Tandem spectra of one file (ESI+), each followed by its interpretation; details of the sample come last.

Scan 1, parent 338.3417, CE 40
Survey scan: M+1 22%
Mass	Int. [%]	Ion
55.0552	32	C4H7+
57.0709	33	C4H9+
67.0551	16	C5H7+
69.0707	54	C5H9+
71.0864	18	C5H11+
81.0706	27	C6H9+
83.0862	36	C6H11+
93.0704	15	C7H9+
95.0861	23	C7H11+
97.1018	31	C7H13+
100.0763	11	C5H10NO+
109.1017	13	C8H13+
111.1173	10	C8H15+
114.0917	12	C6H12NO+
135.1170	14	C10H15+
303.3047	23
321.3149	32
338.3413	100	C22H44NO+ (precursor)
Annotation: FA 22:1 amide, C22H43NO, [M+H]+ (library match). RT 3.5 min.

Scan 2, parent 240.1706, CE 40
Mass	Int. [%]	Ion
56.0504	14	C3H6N+
58.0661	75	C3H8N+
70.0660	32	C4H8N+
71.0499	34	C4H7O+
72.0816	23	C4H10N+
82.0658	12	C5H8N+
84.0814	23	C5H10N+
85.0768	15	C4H9N2+
96.0814	12	C6H10N+
98.0969	12	C6H12N+
99.0809	14	C6H11O+
108.0813	16	C7H10N+
138.0916	12	C8H12NO+
166.1338	11
180.1010	14
180.1502	13	C10H18N3+
208.1445	49
240.1712	100	C12H22N3O2+ (precursor)
Annotation: The ion is C12H22N3O2+. Another ion of the same compound would help confirm this. RT 3.1 min.

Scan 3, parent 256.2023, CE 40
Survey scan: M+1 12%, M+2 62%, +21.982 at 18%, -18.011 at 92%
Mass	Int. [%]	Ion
56.0504	6	C3H6N+
58.0661	30	C3H8N+
72.0816	6	C4H10N+
83.0499	16	C5H7O+
84.0814	16	C5H10N+
85.0766	9	C4H9N2+
86.0971	9	C5H12N+
96.0449	19	C5H6NO+
99.0922	24	C5H11N2+
102.0919	26	C5H12NO+
112.0761	10	C6H10NO+
138.0915	7	C8H12NO+
153.1022	18	C8H13N2O+
154.1226	14	C9H16NO+
195.1492	14
196.1436	13
238.1917	16	C13H24N3O+
256.2021	100	C13H26N3O2+ (precursor)
Annotation: Formula C13H25N3O2 ([M+H]+), rings plus double bonds: 3. No structure assigned. RT 2.4 min.

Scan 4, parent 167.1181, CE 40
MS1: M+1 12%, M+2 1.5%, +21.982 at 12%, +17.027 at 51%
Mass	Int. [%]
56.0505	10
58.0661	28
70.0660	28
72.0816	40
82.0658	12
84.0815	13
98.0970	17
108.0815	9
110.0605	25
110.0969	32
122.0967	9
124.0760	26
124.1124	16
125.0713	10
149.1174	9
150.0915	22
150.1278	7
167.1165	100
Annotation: Unassigned. RT 3.0 min.

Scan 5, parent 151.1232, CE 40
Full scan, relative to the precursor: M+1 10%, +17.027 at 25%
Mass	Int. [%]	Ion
56.0504	3	C3H6N+
79.0550	3	C6H7+
82.0659	4	C5H8N+
91.0548	3	C7H7+
93.0705	4	C7H9+
94.0657	9	C6H8N+
95.0610	15	C5H7N2+
106.0657	3	C7H8N+
107.0858	4	C8H11+
108.0813	10	C7H10N+
109.0765	8	C6H9N2+
110.0968	4	C7H12N+
117.0701	3
122.0968	25
123.0919	5	C7H11N2+
134.0965	52
136.0994	10
151.1226	100	C9H15N2+ (precursor)
Annotation: The ion is C9H15N2+. RT 2.1 min.

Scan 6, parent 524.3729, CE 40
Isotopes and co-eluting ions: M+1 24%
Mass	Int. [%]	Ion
58.0661	9	C3H8N+
60.0818	16	C3H10N+
86.0969	42	C5H12N+
103.0258	6
104.1075	82	C5H14NO+
125.0002	20	C2H6O4P+
184.0730	100	C9H12O4+•
251.7924	7
268.1601	7
388.8770	7
510.5476	7
515.2028	7
524.3721	28	C26H55NO7P+ (precursor)
Annotation: Lipid: LPC 18:0 (C26H54NO7P, [M+H]+). RT 2.4 min.

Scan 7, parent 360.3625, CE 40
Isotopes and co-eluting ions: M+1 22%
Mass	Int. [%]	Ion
58.0661	29	C3H8N+
91.0549	65	C7H7+
117.0703	4	C9H9+
119.0859	64	C9H11+
240.2687	7
268.2998	14
360.3624	100	C25H46N+ (precursor)
Annotation: The ion is C25H46N+. Class: Benzene and substituted derivatives. RT 3.4 min.

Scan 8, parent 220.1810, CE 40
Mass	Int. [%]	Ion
94.0659	7	C6H8N+
120.0811	9
122.0969	7
134.0966	11
135.0917	7
136.0759	34
136.1121	7	C9H14N+
144.0808	14
145.0888	63	C10H11N+•
160.0760	21
160.1121	100	C11H14N+
162.1276	14
163.0861	12
163.1222	22
163.1318	24
175.1225	13
177.1383	12
220.1815	57	C13H22N3+ (precursor)
Annotation: The ion is C13H22N3+. Another ion of the same compound would help confirm this. RT 3.5 min.

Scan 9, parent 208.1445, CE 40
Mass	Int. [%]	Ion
58.0661	9	C3H8N+
70.0660	12	C4H8N+
84.0815	18	C5H10N+
94.0657	9	C6H8N+
108.0813	15	C7H10N+
110.0970	9	C7H12N+
122.0968	17
123.0920	7	C7H11N2+
134.0966	27
148.1122	16	C10H14N+
149.1070	8
150.1277	8	C10H16N+
151.1230	100	C9H15N2+
163.1229	8	C10H15N2+
165.1387	45	C10H17N2+
190.1222	9
191.1543	12
208.1468	30	C11H18N3O+ (precursor)
Annotation: The ion is C11H18N3O+. Another ion of the same compound would help confirm this. RT 3.5 min.

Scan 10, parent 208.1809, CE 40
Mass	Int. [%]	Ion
58.0661	8	C3H8N+
70.0660	11	C4H8N+
84.0815	18	C5H10N+
94.0658	7	C6H8N+
108.0814	15	C7H10N+
110.0969	9	C7H12N+
122.0968	16
123.0921	7	C7H11N2+
134.0966	27
148.1123	18	C10H14N+
149.1070	7
150.1277	8	C10H16N+
151.1231	100	C9H15N2+
163.1228	8
165.1387	43	C10H17N2+
190.1222	10
191.1543	12
208.1815	55	C12H22N3+ (precursor)
Annotation: The ion is C12H22N3+. RT 3.5 min.

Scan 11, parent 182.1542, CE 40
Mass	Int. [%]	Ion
56.0505	19	C3H6N+
58.0661	68	C3H8N+
70.0660	35	C4H8N+
82.0659	18	C5H8N+
83.0499	19	C5H7O+
84.0815	17	C5H10N+
96.0814	22	C6H10N+
110.0969	100	C7H12N+
113.1079	13
122.0968	14
124.0760	22	C7H10NO+
125.0965	14	C8H13O+
125.1076	49
140.1071	35	C8H14NO+
153.1386	15
164.1072	44
165.1388	50
182.1532	15	C11H20NO+ (precursor)
Annotation: The ion is C11H20NO+. RT 3.6 min.

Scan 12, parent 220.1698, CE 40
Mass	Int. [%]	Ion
85.0767	7
120.0811	10
122.0967	8
134.0967	9
136.0760	34	C8H10NO+
136.1122	8	C9H14N+
144.0808	14
145.0887	66	C10H11N+•
146.0965	7	C10H12N+
160.0758	23
160.1121	100	C11H14N+
162.1277	17	C11H16N+
163.0862	13
163.1218	20
163.1315	29
175.1227	15
177.1381	11
178.0854	9
Annotation: Likely formula C14H21NO ([M+H]+, ion C14H22NO+). RT 3.5 min.

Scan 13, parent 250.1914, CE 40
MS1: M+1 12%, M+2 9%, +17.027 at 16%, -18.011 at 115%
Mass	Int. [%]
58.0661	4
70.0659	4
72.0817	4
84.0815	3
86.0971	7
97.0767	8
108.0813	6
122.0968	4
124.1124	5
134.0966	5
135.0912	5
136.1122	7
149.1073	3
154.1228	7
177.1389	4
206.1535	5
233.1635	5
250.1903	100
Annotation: No annotation. RT 2.6 min.

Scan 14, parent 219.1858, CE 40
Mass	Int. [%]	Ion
58.0661	4	C3H8N+
134.0967	10
135.0916	4
135.1003	6
147.0918	8	C9H11N2+
161.1074	6	C10H13N2+
162.0921	5
162.1278	100	C11H16N+
191.1544	7	C12H19N2+
219.1857	38	C14H23N2+ (precursor)
Annotation: Likely formula C14H22N2 ([M+H]+, ion C14H23N2+). RT 2.7 min.

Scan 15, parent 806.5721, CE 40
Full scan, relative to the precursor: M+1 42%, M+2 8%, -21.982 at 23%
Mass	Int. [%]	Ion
86.0971	23	C5H12N+
125.0002	23	C2H6O4P+
162.8782	5
184.0734	100	C5H15NO4P+
473.5083	5
581.7309	5
731.0858	7
Annotation: [M+H]+ of PC 38:6, C46H80NO8P (rule-based lipid annotation). RT 2.3 min.

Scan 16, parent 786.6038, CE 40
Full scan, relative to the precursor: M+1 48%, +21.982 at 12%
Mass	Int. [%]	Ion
86.0969	23	C5H12N+
124.9999	14	C2H6O4P+
152.9132	8
172.0780	9
179.9922	9
184.0731	100	C9H12O4+•
712.2560	9
751.0419	9
786.6086	10	C44H85NO8P+ (precursor)
Annotation: Fragments are those of a phosphatidylcholine. Mass fits PC 36:2, C44H84NO8P, as [M+H]+. RT 2.4 min.

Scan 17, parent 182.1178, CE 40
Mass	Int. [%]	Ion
56.0504	20	C3H6N+
58.0661	70	C3H8N+
70.0659	36	C4H8N+
82.0658	19	C5H8N+
83.0499	21	C5H7O+
84.0815	18	C5H10N+
96.0813	22	C6H10N+
108.0812	15	C7H10N+
110.0968	100	C7H12N+
122.0968	14
124.0760	21	C7H10NO+
125.0965	16	C8H13O+
125.1076	51
140.1071	31	C8H14NO+
153.1386	16
164.1070	43	C10H14NO+
165.1387	50
182.1177	83	C10H16NO2+ (precursor)
Annotation: The ion is C10H16NO2+. RT 2.7 min.

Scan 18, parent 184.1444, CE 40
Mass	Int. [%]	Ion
57.0708	12	C4H9+
58.0661	33	C3H8N+
67.0551	11	C5H7+
82.0658	11	C5H8N+
84.0815	65	C5H10N+
85.0655	45	C5H9O+
88.0764	12	C4H10NO+
100.0762	19	C5H10NO+
108.0812	29	C7H10N+
109.0652	7	C7H9O+
123.0808	7	C8H11O+
124.0760	6	C7H10NO+
124.1123	15	C8H14N+
126.0916	100	C7H12NO+
137.0963	23
141.0912	8
142.1228	19	C8H16NO+
166.1227	85
Annotation: The ion is C9H18N3O+. Another ion of the same compound would help confirm this. RT 3.4 min.

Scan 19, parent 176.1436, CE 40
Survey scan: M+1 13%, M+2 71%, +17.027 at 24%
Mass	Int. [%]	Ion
79.0550	20	C6H7+
81.0706	31	C6H9+
84.0815	9	C5H10N+
96.0814	13	C6H10N+
98.0970	12	C6H12N+
119.0859	7	C9H11+
120.0811	19
126.0916	10
134.0966	6
135.1170	13	C10H15+
141.1148	5
142.1228	8
146.0965	16	C10H12N+
159.0914	13
159.1168	12	C12H15+
161.0945	10
161.1199	21	C11H15N+•
176.1431	100	C12H18N+ (precursor)
Annotation: The ion is C12H18N+. RT 2.6 min.

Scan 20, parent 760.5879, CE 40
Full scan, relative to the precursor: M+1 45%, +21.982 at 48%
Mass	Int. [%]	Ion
59.0612	17
86.0972	37	C5H12N+
105.0703	22	C8H9+
117.0701	13	C9H9+
125.0001	24	C2H6O4P+
131.0860	18	C10H11+
145.1014	11	C11H13+
184.0735	100	C5H15NO4P+
207.8864	8
363.7770	9
384.3267	10	C26H42NO+
401.3530	21
437.2653	8
495.9634	8
665.5980	22
Annotation: Fragments are those of a phosphatidylcholine. Mass fits PC 34:1, C42H82NO8P, as [M+H]+. RT 2.4 min.

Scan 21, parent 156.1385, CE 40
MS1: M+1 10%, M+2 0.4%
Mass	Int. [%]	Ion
58.0661	100	C3H8N+
83.0499	6	C5H7O+
95.0861	5	C7H11+
156.1384	23	C9H18NO+ (precursor)
Annotation: The ion is C9H18NO+. RT 3.4 min.

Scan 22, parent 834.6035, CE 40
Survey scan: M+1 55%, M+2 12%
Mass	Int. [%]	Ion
60.0817	16	C3H10N+
86.0971	33	C5H12N+
125.0002	17	C2H6O4P+
139.1593	8
177.1543	7
184.0732	100	C9H12O4+•
192.9896	9
242.0499	8
354.7427	8
Annotation: [M+H]+ of PC 40:6, C48H84NO8P (rule-based lipid annotation). RT 2.4 min.

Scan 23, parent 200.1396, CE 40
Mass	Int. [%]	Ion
58.0661	50	C3H8N+
70.0660	100	C4H8N+
71.0500	12	C4H7O+
72.0816	36	C4H10N+
84.0815	11	C5H10N+
97.0655	6	C6H9O+
98.0970	8	C6H12N+
107.0861	6	C8H11+
121.1015	11
124.1123	8	C8H14N+
125.0964	18	C8H13O+
139.1118	5
140.1071	41	C8H14NO+
142.1228	7	C8H16NO+
158.1178	9	C8H16NO2+
182.1540	51
200.1407	34	C9H18N3O2+ (precursor)
Annotation: The ion is C9H18N3O2+. RT 2.8 min.

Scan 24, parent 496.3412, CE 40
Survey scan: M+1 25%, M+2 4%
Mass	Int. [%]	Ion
58.0662	21	C3H8N+
60.0818	24	C3H10N+
86.0971	70	C5H12N+
104.1073	92	C5H14NO+
174.2064	17
181.8950	17
184.0732	100	C9H12O4+•
321.7784	26
496.3380	58	C24H51NO7P+ (precursor)
Annotation: lysophosphatidylcholine; LPC 16:0; C24H50NO7P; [M+H]+. RT 2.4 min.

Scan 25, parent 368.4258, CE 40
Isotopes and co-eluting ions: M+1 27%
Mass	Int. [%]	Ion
57.0708	4	C4H9+
58.0660	2	C3H8N+
60.0817	18	C3H10N+
71.0499	1
71.0862	2	C5H11+
118.0868	1
368.4250	100	C25H54N+ (precursor)
Annotation: The ion is C25H54N+. RT 2.4 min.

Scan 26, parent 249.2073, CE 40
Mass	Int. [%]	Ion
58.0661	12	C3H8N+
70.0660	11	C4H8N+
72.0816	15	C4H10N+
84.0815	14	C5H10N+
86.0971	16	C5H12N+
108.0813	10	C7H10N+
120.0811	11
121.0763	12	C7H9N2+
134.0966	15
135.0917	16
149.1073	27	C9H13N2+
163.1227	19
177.1385	13
189.1388	10	C12H17N2+
191.1178	12
192.1504	41	C11H18N3+
206.1667	13	C12H20N3+
249.2073	100	C14H25N4+ (precursor)
Annotation: The ion is C14H25N4+. Another ion of the same compound would help confirm this. RT 2.7 min.

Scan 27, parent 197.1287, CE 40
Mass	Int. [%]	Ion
56.0504	25	C3H6N+
58.0661	50	C3H8N+
70.0659	58	C4H8N+
72.0816	100	C4H10N+
84.0815	40	C5H10N+
99.0922	29	C5H11N2+
110.0604	22	C6H8NO+
110.0968	56	C7H12N+
111.0809	44	C7H11O+
112.0761	22	C6H10NO+
125.0965	35	C8H13O+
126.0916	35	C7H12NO+
136.1122	45	C9H14N+
140.1070	95	C8H14NO+
154.1227	62	C9H16NO+
179.1542	86
180.1382	46
197.1282	73	C10H17N2O2+ (precursor)
Annotation: The ion is C10H17N2O2+. RT 3.6 min.

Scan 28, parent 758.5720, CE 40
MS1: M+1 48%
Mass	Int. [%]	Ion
58.0660	25	C3H8N+
86.0970	23	C5H12N+
116.1075	15	C6H14NO+
125.0000	29	C2H6O4P+
138.1374	14
184.0736	100	C5H15NO4P+
283.2631	17
287.7230	12
469.3153	14
471.4803	13	C30H63O3+
712.4248	13
736.2473	17
Annotation: Fragments are those of a phosphatidylcholine. Mass fits PC 34:2, C42H80NO8P, as [M+H]+. Only the total of carbons and double bonds is known. RT 2.4 min.

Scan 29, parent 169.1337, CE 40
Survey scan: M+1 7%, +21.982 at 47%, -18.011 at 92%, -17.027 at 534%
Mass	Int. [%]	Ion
56.0505	20	C3H6N+
57.0583	10
58.0661	41	C3H8N+
59.0695	8
70.0660	30	C4H8N+
82.0659	10	C5H8N+
85.0767	100	C4H9N2+
98.0606	15	C5H8NO+
98.0970	12	C6H12N+
99.0922	16	C5H11N2+
109.0766	10	C6H9N2+
110.0606	11	C6H8NO+
111.0922	12	C6H11N2+
112.0762	41	C6H10NO+
124.0760	12	C7H10NO+
135.0918	8
151.1231	27	C9H15N2+
169.1330	87	C9H17N2O+ (precursor)
Annotation: The ion is C9H17N2O+. RT 3.3 min.

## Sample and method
Organism or sample type: Mus musculus
MS platform: Thermo Q Exactive Plus Orbitrap
Material: heart
Method: positive ion mode, reversed phase C18
Treatment: transverse aortic constriction
Time: 8 weeks post-surgery
Genotype: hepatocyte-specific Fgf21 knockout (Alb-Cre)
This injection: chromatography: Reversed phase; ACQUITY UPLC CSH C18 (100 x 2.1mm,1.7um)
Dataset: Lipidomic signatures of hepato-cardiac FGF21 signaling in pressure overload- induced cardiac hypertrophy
